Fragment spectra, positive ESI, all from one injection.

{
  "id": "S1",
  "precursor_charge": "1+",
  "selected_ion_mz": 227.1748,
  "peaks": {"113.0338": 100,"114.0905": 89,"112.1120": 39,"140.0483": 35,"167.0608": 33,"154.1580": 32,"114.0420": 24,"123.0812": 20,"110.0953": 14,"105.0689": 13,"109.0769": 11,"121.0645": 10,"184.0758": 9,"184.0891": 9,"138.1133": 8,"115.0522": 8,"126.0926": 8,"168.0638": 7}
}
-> The ion is C12H23N2O2+. Class: Carboxylic acids and derivatives. (p = 0.99). RT 543 s.
Peak assignments: 105.0689 C8H9+ | 109.0769 C6H9N2+ | 110.0953 C7H12N+ | 112.1120 C7H14N+ | 113.0338 C4H5N2O2+ | 114.0905 C6H12NO+ | 121.0645 C8H9O+ | 123.0812 C8H11O+ | 154.1580 C10H20N+

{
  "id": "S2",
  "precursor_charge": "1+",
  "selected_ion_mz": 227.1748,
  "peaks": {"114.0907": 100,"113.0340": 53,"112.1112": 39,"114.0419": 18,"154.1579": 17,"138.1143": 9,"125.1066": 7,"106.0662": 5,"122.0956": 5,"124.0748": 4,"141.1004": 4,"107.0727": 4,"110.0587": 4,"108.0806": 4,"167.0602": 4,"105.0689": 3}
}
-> The ion is C12H23N2O2+. Class: Carboxylic acids and derivatives. (p = 0.99). RT 547 s.
Peak assignments: 112.1112 C7H14N+ | 113.0340 C4H5N2O2+ | 114.0907 C6H12NO+ | 122.0956 C8H12N+ | 124.0748 C7H10NO+ | 125.1066 C7H13N2+ | 141.1004 C7H13N2O+ | 154.1579 C10H20N+

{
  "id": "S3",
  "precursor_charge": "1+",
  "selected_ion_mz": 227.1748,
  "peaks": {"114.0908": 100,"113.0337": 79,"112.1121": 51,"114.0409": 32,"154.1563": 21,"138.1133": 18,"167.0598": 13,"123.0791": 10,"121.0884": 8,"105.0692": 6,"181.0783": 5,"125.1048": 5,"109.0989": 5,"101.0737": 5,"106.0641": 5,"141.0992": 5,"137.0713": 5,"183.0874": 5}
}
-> The ion is C12H23N2O2+. Class: Carboxylic acids and derivatives. (p = 0.99). RT 553 s.
Peak assignments: 105.0692 C8H9+ | 106.0641 C7H8N+ | 112.1121 C7H14N+ | 113.0337 C4H5N2O2+ | 114.0908 C6H12NO+ | 123.0791 C8H11O+

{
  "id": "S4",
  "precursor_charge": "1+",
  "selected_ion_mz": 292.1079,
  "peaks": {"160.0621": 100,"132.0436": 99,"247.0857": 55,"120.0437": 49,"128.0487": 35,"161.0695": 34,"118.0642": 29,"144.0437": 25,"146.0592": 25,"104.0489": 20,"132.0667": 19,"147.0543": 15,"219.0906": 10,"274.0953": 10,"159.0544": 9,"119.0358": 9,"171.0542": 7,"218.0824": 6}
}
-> Ion C17H14N3O2+, likely [M+H]+ of C17H13N3O2; structure open. Class: Diazanaphthalenes. (p = 0.96). RT 577 s.
Peak assignments: 104.0489 C7H6N+ | 118.0642 C8H8N+ | 120.0437 C7H6NO+ | 128.0487 C9H6N+ | 132.0436 C8H6NO+ | 144.0437 C9H6NO+ | 146.0592 C9H8NO+ | 147.0543 C8H7N2O+ | 159.0544 C9H7N2O+ | 161.0695 C9H9N2O+ | 171.0542 C10H7N2O+ | 219.0906 C15H11N2+ | 247.0857 C16H11N2O+ | 274.0953 C17H12N3O+
Candidates for C17H13N3O2 [M+H]+, with the chance of each: O=C1Nc2ccccc2C1Cc1nc2ccccc2c(=O)[nH]1 (in silico) 0.13 | O=c1c2ccccc2nc2n1C1Nc3ccccc3C1(O)C2 0.08 | none of these 0.79

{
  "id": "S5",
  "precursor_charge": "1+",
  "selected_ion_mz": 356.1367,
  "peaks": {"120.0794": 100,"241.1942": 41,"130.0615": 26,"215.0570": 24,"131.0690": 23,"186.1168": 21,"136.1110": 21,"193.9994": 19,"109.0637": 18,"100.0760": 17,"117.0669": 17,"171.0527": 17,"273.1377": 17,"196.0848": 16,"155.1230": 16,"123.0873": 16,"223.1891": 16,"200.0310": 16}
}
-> Not annotated. RT 579 s.

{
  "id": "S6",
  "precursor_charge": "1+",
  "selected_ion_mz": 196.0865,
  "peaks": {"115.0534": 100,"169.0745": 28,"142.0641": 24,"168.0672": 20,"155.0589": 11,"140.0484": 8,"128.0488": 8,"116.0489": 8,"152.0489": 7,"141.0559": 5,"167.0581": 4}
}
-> The ion is C12H10N3+. (p = 1.00). RT 582 s.
Peak assignments: 115.0534 C9H7+ | 116.0489 C8H6N+ | 128.0488 C9H6N+ | 140.0484 C10H6N+ | 142.0641 C10H8N+ | 152.0489 C11H6N+ | 155.0589 C10H7N2+ | 169.0745 C11H9N2+

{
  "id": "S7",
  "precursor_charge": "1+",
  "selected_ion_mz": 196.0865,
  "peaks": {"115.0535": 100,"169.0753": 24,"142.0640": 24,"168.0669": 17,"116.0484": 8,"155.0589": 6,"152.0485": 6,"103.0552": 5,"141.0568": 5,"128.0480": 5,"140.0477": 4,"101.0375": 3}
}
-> Ion C12H10N3+, likely [M+H]+ of C12H9N3; structure open. (p = 0.96). RT 588 s.
Peak assignments: 103.0552 C8H7+ | 115.0535 C9H7+ | 116.0484 C8H6N+ | 128.0480 C9H6N+ | 140.0477 C10H6N+ | 142.0640 C10H8N+ | 152.0485 C11H6N+ | 155.0589 C10H7N2+ | 169.0753 C11H9N2+

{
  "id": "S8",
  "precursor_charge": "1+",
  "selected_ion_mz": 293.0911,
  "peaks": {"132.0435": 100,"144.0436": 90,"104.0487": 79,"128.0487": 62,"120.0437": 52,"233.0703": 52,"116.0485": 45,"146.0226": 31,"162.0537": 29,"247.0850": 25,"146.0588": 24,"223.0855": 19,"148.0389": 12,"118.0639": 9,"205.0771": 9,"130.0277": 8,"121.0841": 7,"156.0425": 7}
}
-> Ion C17H13N2O3+, likely [M+H]+ of C17H12N2O3; structure open. (p = 0.94). RT 600 s.
Peak assignments: 104.0487 C7H6N+ | 116.0485 C8H6N+ | 118.0639 C8H8N+ | 120.0437 C7H6NO+ | 128.0487 C9H6N+ | 132.0435 C8H6NO+ | 144.0436 C9H6NO+ | 146.0588 C9H8NO+ | 148.0389 C8H6NO2+ | 156.0425 C10H6NO+ | 162.0537 C9H8NO2+ | 223.0855 C14H11N2O+ | 233.0703 C15H9N2O+ | 247.0850 C16H11N2O+
Candidates for C17H12N2O3 [M+H]+, with the chance of each: O=C1CC2(O)c3ccccc3N3C(=O)c4ccccc4N1C32 0.30 | O=C1C2ON=C(c3ccccc3)C2C(=O)N1c1ccccc1 0.04 | none of these 0.66

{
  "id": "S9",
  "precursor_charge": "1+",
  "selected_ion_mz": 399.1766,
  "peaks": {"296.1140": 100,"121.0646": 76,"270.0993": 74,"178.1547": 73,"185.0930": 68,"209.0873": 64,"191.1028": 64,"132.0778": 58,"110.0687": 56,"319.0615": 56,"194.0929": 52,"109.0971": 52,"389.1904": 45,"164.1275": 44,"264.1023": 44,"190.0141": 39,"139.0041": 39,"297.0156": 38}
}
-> No confident match or formula. RT 602 s.

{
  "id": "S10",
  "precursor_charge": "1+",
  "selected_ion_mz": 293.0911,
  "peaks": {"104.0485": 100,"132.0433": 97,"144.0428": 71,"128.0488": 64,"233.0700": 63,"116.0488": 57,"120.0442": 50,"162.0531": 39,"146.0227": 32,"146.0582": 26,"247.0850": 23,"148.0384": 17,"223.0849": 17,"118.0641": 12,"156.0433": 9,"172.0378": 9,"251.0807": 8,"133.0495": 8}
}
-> Ion C17H13N2O3+, likely [M+H]+ of C17H12N2O3; structure open. (p = 0.94). RT 604 s.
Peak assignments: 104.0485 C7H6N+ | 116.0488 C8H6N+ | 118.0641 C8H8N+ | 120.0442 C7H6NO+ | 128.0488 C9H6N+ | 132.0433 C8H6NO+ | 144.0428 C9H6NO+ | 146.0582 C9H8NO+ | 148.0384 C8H6NO2+ | 156.0433 C10H6NO+ | 162.0531 C9H8NO2+ | 172.0378 C10H6NO2+ | 223.0849 C14H11N2O+ | 233.0700 C15H9N2O+ | 247.0850 C16H11N2O+ | 251.0807 C15H11N2O2+
Candidates for C17H12N2O3 [M+H]+, with the chance of each: O=C1CC2(O)c3ccccc3N3C(=O)c4ccccc4N1C32 0.30 | O=C1C2ON=C(c3ccccc3)C2C(=O)N1c1ccccc1 0.04 | none of these 0.66

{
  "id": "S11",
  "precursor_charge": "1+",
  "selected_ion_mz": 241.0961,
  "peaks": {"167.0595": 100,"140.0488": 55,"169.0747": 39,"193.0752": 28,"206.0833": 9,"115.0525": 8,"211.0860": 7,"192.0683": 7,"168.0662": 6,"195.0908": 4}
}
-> Ion C14H13N2O2+, likely [M+H]+ of C14H12N2O2; structure open. (p = 1.00). RT 620 s.
Peak assignments: 115.0525 C9H7+ | 140.0488 C10H6N+ | 167.0595 C11H7N2+ | 169.0747 C11H9N2+ | 193.0752 C13H9N2+ | 195.0908 C13H11N2+ | 211.0860 C13H11N2O+
Candidates for C14H12N2O2 [M+H]+, with the chance of each: 3-hydroxy-1-(9H-pyrido[3,4-b]indol-1-yl)propan-1-one, O=C(CCO)c1nccc2c1[nH]c1ccccc12 (in silico) 0.15 | none of these 0.85

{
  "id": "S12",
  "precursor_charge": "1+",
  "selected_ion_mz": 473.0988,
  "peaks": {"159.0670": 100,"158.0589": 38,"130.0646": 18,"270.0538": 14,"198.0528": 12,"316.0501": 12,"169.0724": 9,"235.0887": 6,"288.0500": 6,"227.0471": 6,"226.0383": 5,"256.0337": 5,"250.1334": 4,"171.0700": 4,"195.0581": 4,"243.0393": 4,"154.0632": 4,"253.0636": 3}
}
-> No annotation. RT 621 s.

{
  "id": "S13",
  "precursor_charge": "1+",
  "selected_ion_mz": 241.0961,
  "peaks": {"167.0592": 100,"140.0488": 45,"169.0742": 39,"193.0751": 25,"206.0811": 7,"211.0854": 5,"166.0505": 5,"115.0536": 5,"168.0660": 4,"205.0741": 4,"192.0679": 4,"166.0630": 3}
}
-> Ion C14H13N2O2+, likely [M+H]+ of C14H12N2O2; structure open. (p = 1.00). RT 623 s.
Peak assignments: 115.0536 C9H7+ | 140.0488 C10H6N+ | 167.0592 C11H7N2+ | 169.0742 C11H9N2+ | 193.0751 C13H9N2+ | 211.0854 C13H11N2O+
Candidates for C14H12N2O2 [M+H]+, with the chance of each: 3-hydroxy-1-(9H-pyrido[3,4-b]indol-1-yl)propan-1-one, O=C(CCO)c1nccc2c1[nH]c1ccccc12 (in silico) 0.15 | none of these 0.85

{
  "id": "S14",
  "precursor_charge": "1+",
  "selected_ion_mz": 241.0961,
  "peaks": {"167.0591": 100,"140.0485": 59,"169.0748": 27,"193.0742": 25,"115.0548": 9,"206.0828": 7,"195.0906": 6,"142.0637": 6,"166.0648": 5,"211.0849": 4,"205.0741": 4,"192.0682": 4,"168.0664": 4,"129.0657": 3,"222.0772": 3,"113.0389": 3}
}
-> Ion C14H13N2O2+, likely [M+H]+ of C14H12N2O2; structure open. (p = 0.99). RT 629 s.
Peak assignments: 115.0548 C9H7+ | 140.0485 C10H6N+ | 142.0637 C10H8N+ | 166.0648 C12H8N+ | 167.0591 C11H7N2+ | 169.0748 C11H9N2+ | 193.0742 C13H9N2+ | 195.0906 C13H11N2+ | 205.0741 C14H9N2+ | 211.0849 C13H11N2O+
Candidates for C14H12N2O2 [M+H]+, with the chance of each: 3-hydroxy-1-(9H-pyrido[3,4-b]indol-1-yl)propan-1-one, O=C(CCO)c1nccc2c1[nH]c1ccccc12 (in silico) 0.15 | none of these 0.85

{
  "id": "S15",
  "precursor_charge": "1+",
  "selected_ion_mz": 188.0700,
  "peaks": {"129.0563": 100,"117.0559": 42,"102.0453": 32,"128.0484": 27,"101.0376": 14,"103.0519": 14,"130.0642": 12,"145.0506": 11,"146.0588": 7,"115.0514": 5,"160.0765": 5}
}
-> The ion is C11H10NO2+. Class: Quinolines and derivatives. (p = 1.00). RT 630 s.
Peak assignments: 101.0376 C8H5+ | 128.0484 C9H6N+ | 130.0642 C9H8N+ | 146.0588 C9H8NO+ | 160.0765 C10H10NO+

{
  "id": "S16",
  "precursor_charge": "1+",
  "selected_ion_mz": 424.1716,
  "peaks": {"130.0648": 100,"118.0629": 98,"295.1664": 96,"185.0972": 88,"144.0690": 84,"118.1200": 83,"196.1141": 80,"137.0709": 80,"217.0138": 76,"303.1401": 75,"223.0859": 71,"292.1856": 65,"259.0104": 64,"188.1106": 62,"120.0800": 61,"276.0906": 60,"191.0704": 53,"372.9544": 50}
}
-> No annotation. RT 655 s.

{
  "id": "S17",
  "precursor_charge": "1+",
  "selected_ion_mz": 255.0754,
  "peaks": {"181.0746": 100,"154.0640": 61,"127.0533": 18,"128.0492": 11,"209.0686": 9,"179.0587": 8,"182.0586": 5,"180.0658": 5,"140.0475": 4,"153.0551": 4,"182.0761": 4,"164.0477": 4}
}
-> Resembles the [M+H]+ spectrum of methyl 1-oxo-4-(1H-pyrrol-2-yl)-2H-isoquinoline-3-carboxylate (COC(=O)c1[nH]c(=O)c2ccccc2c1-c1ccc[nH]1, m/z 269.0921); the precursor differs by -CH2. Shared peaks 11, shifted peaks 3. Likely C14H10N2O3, observed as [M+H]+. Most simply one CH2 fewer (demethylated form or lower homolog), position undetermined. The formula is firmer than the structure. RT 681 s.
Peak assignments: 127.0533 C10H7+ | 128.0492 C9H6N+ | 140.0475 C10H6N+ | 154.0640 C11H8N+ | 179.0587 C12H7N2+ | 181.0746 C12H9N2+ | 209.0686 C13H9N2O+

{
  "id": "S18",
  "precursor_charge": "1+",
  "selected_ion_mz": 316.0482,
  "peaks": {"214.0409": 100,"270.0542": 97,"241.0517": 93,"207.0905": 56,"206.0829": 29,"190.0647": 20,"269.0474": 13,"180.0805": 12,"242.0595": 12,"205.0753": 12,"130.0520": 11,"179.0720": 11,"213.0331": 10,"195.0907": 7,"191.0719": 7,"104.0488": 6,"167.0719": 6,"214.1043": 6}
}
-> [M+H]+, C15H10ClN3O3, c12cc([N+](=O)[O-])ccc1NC(=O)CN=C2c1ccccc1Cl, clonazepam [level 2] Stereochemistry is not determined. Compound class: Organoheterocyclic compounds / Benzodiazepines. RT 685 s.
Peak assignments: 104.0488 C7H6N+ | 180.0805 C13H10N+ | 190.0647 C14H8N+ | 195.0907 C13H11N2+ | 205.0753 C14H9N2+ | 207.0905 C14H11N2+ | 241.0517 C14H10ClN2+

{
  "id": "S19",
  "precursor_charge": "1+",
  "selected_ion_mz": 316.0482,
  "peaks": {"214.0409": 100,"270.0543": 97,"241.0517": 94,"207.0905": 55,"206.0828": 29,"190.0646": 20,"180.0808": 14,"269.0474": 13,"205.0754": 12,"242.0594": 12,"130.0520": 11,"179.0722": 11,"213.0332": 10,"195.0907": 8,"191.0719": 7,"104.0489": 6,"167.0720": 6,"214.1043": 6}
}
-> Level 2: clonazepam | C15H10ClN3O3 | [M+H]+ | O=C1CN=C(c2ccccc2Cl)c2cc([N+](=O)[O-])ccc2N1 Regioisomers cannot be ruled out by MS2. Belongs to Organoheterocyclic compounds > Benzodiazepines. RT 690 s.
Peak assignments: 104.0489 C7H6N+ | 180.0808 C13H10N+ | 190.0646 C14H8N+ | 195.0907 C13H11N2+ | 205.0754 C14H9N2+ | 207.0905 C14H11N2+ | 241.0517 C14H10ClN2+

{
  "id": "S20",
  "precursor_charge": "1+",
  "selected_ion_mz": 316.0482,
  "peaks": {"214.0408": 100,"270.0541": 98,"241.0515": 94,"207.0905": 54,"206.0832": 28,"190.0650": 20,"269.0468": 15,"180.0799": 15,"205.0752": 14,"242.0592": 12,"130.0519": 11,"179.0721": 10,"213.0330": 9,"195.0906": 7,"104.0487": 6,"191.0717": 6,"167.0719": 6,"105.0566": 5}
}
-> [M+H]+, C15H10ClN3O3, O=C1CN=C(c2ccccc2Cl)c2cc([N+](=O)[O-])ccc2N1, clonazepam [level 2] Isomers are not excluded. Compound class: Benzodiazepines. RT 695 s.
Peak assignments: 104.0487 C7H6N+ | 180.0799 C13H10N+ | 190.0650 C14H8N+ | 195.0906 C13H11N2+ | 205.0752 C14H9N2+ | 207.0905 C14H11N2+ | 241.0515 C14H10ClN2+

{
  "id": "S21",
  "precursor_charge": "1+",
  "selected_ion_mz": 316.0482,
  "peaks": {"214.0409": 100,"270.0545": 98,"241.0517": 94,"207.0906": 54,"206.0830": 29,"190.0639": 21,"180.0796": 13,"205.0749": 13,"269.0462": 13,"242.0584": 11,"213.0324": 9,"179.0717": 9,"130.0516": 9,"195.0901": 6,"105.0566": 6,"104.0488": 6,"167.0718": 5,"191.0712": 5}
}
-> C15H10ClN3O3, seen as [M+H]+. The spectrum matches clonazepam, c12ccc([N+](=O)[O-])cc1C(c1ccccc1Cl)=NCC(=O)N2 (MSI level 2). Belongs to Organoheterocyclic compounds > Benzodiazepines. RT 704 s.
Peak assignments: 104.0488 C7H6N+ | 180.0796 C13H10N+ | 190.0639 C14H8N+ | 195.0901 C13H11N2+ | 205.0749 C14H9N2+ | 207.0906 C14H11N2+ | 241.0517 C14H10ClN2+

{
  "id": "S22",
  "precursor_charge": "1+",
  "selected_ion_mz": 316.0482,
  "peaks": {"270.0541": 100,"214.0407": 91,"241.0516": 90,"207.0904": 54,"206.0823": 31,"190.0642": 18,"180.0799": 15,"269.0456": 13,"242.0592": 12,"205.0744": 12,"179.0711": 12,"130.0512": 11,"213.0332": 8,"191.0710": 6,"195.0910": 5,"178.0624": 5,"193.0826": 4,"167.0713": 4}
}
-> Putatively clonazepam (C15H10ClN3O3, [M+H]+): O=C1CN=C(c2ccccc2Cl)c2cc([N+](=O)[O-])ccc2N1. Class: Benzodiazepines. RT 709 s.
Peak assignments: 180.0799 C13H10N+ | 190.0642 C14H8N+ | 195.0910 C13H11N2+ | 205.0744 C14H9N2+ | 207.0904 C14H11N2+ | 241.0516 C14H10ClN2+

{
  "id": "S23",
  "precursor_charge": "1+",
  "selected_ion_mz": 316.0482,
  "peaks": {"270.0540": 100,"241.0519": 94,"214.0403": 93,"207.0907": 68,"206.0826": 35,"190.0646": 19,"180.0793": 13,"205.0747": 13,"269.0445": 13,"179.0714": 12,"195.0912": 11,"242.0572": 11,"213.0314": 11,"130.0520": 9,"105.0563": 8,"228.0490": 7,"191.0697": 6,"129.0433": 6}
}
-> clonazepam, C15H10ClN3O3, [M+H]+, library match (level 2). SMILES O=C1CN=C(c2ccccc2Cl)c2cc([N+](=O)[O-])ccc2N1 Isomers are not excluded. Compound class: Organoheterocyclic compounds / Benzodiazepines. RT 714 s.
Peak assignments: 129.0433 C8H5N2+ | 180.0793 C13H10N+ | 190.0646 C14H8N+ | 195.0912 C13H11N2+ | 205.0747 C14H9N2+ | 207.0907 C14H11N2+ | 241.0519 C14H10ClN2+

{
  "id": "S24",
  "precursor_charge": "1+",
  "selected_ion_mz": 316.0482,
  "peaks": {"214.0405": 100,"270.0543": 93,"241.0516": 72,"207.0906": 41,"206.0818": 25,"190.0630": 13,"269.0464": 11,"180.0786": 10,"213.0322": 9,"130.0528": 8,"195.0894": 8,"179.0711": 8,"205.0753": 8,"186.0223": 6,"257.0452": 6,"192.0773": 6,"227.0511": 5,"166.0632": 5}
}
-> clonazepam, C15H10ClN3O3, [M+H]+, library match (level 2). SMILES O=C1CN=C(c2ccccc2Cl)c2cc([N+](=O)[O-])ccc2N1. Belongs to Organoheterocyclic compounds / Benzodiazepines. RT 719 s.
Peak assignments: 166.0632 C12H8N+ | 180.0786 C13H10N+ | 190.0630 C14H8N+ | 195.0894 C13H11N2+ | 205.0753 C14H9N2+ | 207.0906 C14H11N2+ | 241.0516 C14H10ClN2+

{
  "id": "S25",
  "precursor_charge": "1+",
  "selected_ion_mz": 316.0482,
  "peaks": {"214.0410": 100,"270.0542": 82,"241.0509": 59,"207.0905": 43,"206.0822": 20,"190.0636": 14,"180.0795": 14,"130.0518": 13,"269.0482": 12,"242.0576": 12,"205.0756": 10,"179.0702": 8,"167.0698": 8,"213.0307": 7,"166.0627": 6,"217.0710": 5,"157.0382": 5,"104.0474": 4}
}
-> [M+H]+ of clonazepam (C15H10ClN3O3); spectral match. O=C1CN=C(c2ccccc2Cl)c2cc([N+](=O)[O-])ccc2N1. (Organoheterocyclic compounds > Benzodiazepines). RT 723 s.
Peak assignments: 180.0795 C13H10N+ | 190.0636 C14H8N+ | 205.0756 C14H9N2+ | 207.0905 C14H11N2+ | 241.0509 C14H10ClN2+

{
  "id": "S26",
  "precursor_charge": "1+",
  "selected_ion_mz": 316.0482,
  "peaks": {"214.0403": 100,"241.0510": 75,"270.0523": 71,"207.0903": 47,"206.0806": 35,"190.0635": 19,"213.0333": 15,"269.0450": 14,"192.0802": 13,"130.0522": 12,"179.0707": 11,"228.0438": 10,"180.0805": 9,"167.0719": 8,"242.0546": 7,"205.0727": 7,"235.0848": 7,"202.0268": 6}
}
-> Putatively clonazepam (C15H10ClN3O3, [M+H]+): c1c([N+](=O)[O-])ccc2c1C(c1ccccc1Cl)=NCC(=O)N2. (Organoheterocyclic compounds > Benzodiazepines). RT 730 s.
Peak assignments: 180.0805 C13H10N+ | 190.0635 C14H8N+ | 192.0802 C14H10N+ | 207.0903 C14H11N2+ | 235.0848 C15H11N2O+ | 241.0510 C14H10ClN2+

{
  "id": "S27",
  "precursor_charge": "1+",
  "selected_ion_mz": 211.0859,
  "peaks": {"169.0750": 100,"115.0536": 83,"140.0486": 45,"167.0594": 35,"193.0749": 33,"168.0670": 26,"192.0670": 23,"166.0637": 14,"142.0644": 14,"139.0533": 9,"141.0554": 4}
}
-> Ion C13H11N2O+, likely [M+H]+ of C13H10N2O; structure open. (p = 0.89). RT 742 s.
Peak assignments: 115.0536 C9H7+ | 139.0533 C11H7+ | 140.0486 C10H6N+ | 142.0644 C10H8N+ | 166.0637 C12H8N+ | 167.0594 C11H7N2+ | 169.0750 C11H9N2+ | 193.0749 C13H9N2+

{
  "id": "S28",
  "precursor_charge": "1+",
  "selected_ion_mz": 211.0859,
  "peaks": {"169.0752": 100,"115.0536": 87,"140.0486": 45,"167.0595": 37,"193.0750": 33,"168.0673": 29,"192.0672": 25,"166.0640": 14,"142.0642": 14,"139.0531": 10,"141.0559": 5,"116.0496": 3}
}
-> Ion C13H11N2O+, likely [M+H]+ of C13H10N2O; structure open. (p = 0.89). RT 747 s.
Peak assignments: 115.0536 C9H7+ | 139.0531 C11H7+ | 140.0486 C10H6N+ | 142.0642 C10H8N+ | 166.0640 C12H8N+ | 167.0595 C11H7N2+ | 169.0752 C11H9N2+ | 193.0750 C13H9N2+

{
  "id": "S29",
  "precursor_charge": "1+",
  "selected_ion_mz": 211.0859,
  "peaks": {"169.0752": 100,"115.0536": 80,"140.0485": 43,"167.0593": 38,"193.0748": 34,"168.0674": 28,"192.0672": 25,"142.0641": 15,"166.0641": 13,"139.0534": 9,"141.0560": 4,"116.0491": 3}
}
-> Ion C13H11N2O+, likely [M+H]+ of C13H10N2O; structure open. (p = 0.89). RT 752 s.
Peak assignments: 115.0536 C9H7+ | 139.0534 C11H7+ | 140.0485 C10H6N+ | 142.0641 C10H8N+ | 166.0641 C12H8N+ | 167.0593 C11H7N2+ | 169.0752 C11H9N2+ | 193.0748 C13H9N2+

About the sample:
Study organism: Environmental
MS platform: Agilent 6545 LC/Q-TOF
Treatment: Clonazepam
Medium: GAM medium
Study: Drug metabolism by the human gut microbiome
Tags: Human microbiome, drug metabolism
